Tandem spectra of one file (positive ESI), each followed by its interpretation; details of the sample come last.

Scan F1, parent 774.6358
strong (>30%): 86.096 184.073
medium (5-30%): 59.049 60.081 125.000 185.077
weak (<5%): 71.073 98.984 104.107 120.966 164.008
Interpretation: [M+H]+ of PC O-36:1, C44H88NO7P (rule-based lipid annotation). It comes off at 4.0 min.
Peaks: 59.049: C3H7O+ | 60.081: C3H10N+ | 86.096: C5H12N+ | 98.984: H4O4P+ | 125.000: C2H6O4P+ | 184.073: C5H15NO4P+

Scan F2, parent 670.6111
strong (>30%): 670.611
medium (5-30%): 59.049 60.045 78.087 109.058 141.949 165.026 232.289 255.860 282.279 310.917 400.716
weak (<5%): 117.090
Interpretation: Lipid Cer 42:2;O2 (C42H81NO3, [M+Na]+); chains and positions are not fixed. This ion alone may not settle the call. It comes off at 5.0 min.
Peaks: 59.049: C3H7O+ | 60.045: C2H6NO+ | 117.090: C6H13O2+ | 282.279: C18H36NO+ | 670.611: C42H81NNaO3+ (precursor)

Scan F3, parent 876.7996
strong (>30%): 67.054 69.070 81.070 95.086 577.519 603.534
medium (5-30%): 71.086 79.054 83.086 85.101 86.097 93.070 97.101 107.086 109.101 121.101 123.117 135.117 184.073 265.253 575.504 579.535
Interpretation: triacylglycerol; TG 52:2; C55H102O6; [M+NH4]+. It comes off at 5.4 min.
Peaks: 67.054: C5H7+ | 69.070: C5H9+ | 71.086: C5H11+ | 79.054: C6H7+ | 81.070: C6H9+ | 83.086: C6H11+ | 85.101: C6H13+ | 93.070: C7H9+ | 95.086: C7H11+ | 97.101: C7H13+ | 107.086: C8H11+ | 109.101: C8H13+ | 121.101: C9H13+ | 123.117: C9H15+ | 135.117: C10H15+ | 265.253: C18H33O+ | 575.504: C37H67O4+ | 577.519: C37H69O4+ | 579.535: C37H71O4+ | 603.534: C39H71O4+

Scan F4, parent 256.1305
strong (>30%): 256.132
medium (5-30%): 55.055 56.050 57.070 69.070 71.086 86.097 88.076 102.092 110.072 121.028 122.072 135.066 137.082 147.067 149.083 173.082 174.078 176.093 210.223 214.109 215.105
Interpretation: Ion formula C12H14N7+; adduct and structure open. This ion alone may not settle the call. It comes off at 5.5 min.
Peaks: 55.055: C4H7+ | 56.050: C3H6N+ | 57.070: C4H9+ | 69.070: C5H9+ | 110.072: C5H8N3+ | 122.072: C6H8N3+ | 135.066: C6H7N4+ | 137.082: C6H9N4+ | 147.067: C7H7N4+ | 149.083: C7H9N4+ | 173.082: C9H9N4+ (loss of C3H5N3) | 174.078: C8H8N5+ (loss of C4H6N2) | 176.093: C8H10N5+ (loss of C4H4N2) | 214.109: C11H12N5+ (loss of CH2N2) | 215.105: C10H11N6+ (loss of C2H3N) | 256.132: C12H14N7+ (precursor)

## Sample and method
Source: Mus musculus
Mass spectrometer: Q Exactive
Health: Chagas disease
Distance from anus: 10 cm
Method: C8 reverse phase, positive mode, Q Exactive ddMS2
Treatment: Trypanosoma cruzi infection
Time: 89 days post infection
Setting: ileum
Material: small intestine tissue
Data set: Mice GIMap Small-Intestine Positive
Repository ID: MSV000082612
